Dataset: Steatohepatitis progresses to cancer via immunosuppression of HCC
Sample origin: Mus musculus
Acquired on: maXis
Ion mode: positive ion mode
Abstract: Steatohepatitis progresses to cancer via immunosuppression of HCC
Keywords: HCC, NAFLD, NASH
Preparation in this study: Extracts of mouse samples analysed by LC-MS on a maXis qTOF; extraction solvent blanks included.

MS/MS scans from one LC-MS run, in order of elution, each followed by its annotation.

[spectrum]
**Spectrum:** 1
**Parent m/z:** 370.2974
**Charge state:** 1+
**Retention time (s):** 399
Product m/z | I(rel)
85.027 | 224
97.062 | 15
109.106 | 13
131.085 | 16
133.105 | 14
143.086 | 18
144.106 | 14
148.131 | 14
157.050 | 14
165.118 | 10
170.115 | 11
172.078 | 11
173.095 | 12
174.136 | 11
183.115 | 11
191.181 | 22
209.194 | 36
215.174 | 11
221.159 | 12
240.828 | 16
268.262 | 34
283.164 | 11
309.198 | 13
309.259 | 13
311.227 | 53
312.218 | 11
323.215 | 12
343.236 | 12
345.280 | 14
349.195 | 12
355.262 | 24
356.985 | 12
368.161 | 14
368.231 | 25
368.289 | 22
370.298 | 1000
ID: The ion is C21H40NO4+. (p = 0.93).
Assigned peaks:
  85.027 = C4H5O2+
  131.085 = C10H11+
  143.086 = C11H11+
  157.050 = C7H9O4+
  173.095 = C12H13O+ (loss of C9H27NO3)
  191.181 = C14H23+ (loss of C7H17NO4)
  268.262 = C17H34NO+ (loss of C4H6O3)
  311.227 = C18H31O4+ (loss of C3H9N)
  312.218 = C17H30NO4+ (loss of C4H10)
  370.298 = C21H40NO4+ precursor

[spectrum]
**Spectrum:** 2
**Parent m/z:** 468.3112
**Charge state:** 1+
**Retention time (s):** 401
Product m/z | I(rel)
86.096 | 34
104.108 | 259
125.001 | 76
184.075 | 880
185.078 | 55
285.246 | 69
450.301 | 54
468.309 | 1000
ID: The ion is C22H47NO7P+. Class: Glycerophospholipids. (p = 1.00).
Assigned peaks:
  104.108 = C5H14NO+
  125.001 = C2H6O4P+
  285.246 = C17H33O3+ (loss of C5H14NO4P)
  450.301 = C22H45NO6P+ (loss of H2O)
  468.309 = C22H47NO7P+ precursor

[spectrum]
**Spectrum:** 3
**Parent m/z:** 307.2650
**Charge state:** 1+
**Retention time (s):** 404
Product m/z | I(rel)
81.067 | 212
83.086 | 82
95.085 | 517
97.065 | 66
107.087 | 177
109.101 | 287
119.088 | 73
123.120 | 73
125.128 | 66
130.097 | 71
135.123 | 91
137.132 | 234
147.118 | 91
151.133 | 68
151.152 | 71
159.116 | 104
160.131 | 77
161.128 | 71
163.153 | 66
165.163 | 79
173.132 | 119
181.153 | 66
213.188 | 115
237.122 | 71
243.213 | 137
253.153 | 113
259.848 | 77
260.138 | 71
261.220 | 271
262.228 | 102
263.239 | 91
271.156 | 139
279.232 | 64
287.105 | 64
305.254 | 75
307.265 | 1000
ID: The ion is C20H35O2+. (p = 0.96).
Assigned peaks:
  83.086 = C6H11+
  95.085 = C7H11+
  97.065 = C6H9O+
  107.087 = C8H11+
  109.101 = C8H13+ (loss of C12H22O2)
  137.132 = C10H17+ (loss of C10H18O2)
  147.118 = C11H15+ (loss of C9H20O2)
  159.116 = C12H15+ (loss of C8H20O2)
  165.163 = C12H21+ (loss of C8H14O2)
  213.188 = C13H25O2+ (loss of C7H10)
  243.213 = C18H27+ (loss of C2H8O2)
  261.220 = C18H29O+ (loss of C2H6O)
  263.239 = C18H31O+ (loss of C2H4O)
  279.232 = C18H31O2+ (loss of C2H4)
  307.265 = C20H35O2+ precursor

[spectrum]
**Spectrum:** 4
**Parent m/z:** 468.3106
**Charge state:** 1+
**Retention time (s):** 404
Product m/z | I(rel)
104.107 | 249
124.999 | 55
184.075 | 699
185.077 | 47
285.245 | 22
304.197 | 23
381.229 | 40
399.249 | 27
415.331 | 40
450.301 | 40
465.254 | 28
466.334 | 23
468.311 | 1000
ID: The ion is C22H47NO7P+. Class: Glycerophospholipids. (p = 1.00).
Assigned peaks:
  104.107 = C5H14NO+
  124.999 = C2H6O4P+
  450.301 = C22H45NO6P+ (loss of H2O)
  468.311 = C22H47NO7P+ precursor

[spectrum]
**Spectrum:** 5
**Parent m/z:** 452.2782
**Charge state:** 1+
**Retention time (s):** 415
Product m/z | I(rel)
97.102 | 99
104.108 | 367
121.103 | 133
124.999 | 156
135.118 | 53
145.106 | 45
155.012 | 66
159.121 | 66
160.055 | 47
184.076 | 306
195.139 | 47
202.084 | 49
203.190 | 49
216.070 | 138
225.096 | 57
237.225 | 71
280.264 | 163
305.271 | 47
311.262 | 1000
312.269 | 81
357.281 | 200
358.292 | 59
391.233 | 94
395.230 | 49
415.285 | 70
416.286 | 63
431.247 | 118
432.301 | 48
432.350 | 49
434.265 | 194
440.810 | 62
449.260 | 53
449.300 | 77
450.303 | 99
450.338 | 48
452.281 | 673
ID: The ion is C21H43NO7P+. Class: Glycerophospholipids. (p = 0.96).
Assigned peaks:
  97.102 = C7H13+
  104.108 = C5H14NO+
  121.103 = C9H13+
  124.999 = C2H6O4P+
  135.118 = C10H15+
  195.139 = C12H19O2+
  202.084 = C5H17NO5P+
  280.264 = C18H34NO+ (loss of C3H9O6P)
  305.271 = C17H37O4+ (loss of C4H6NO3P)
  311.262 = C19H35O3+ (loss of C2H8NO4P)
  434.265 = C21H41NO6P+ (loss of H2O)
  452.281 = C21H43NO7P+ precursor
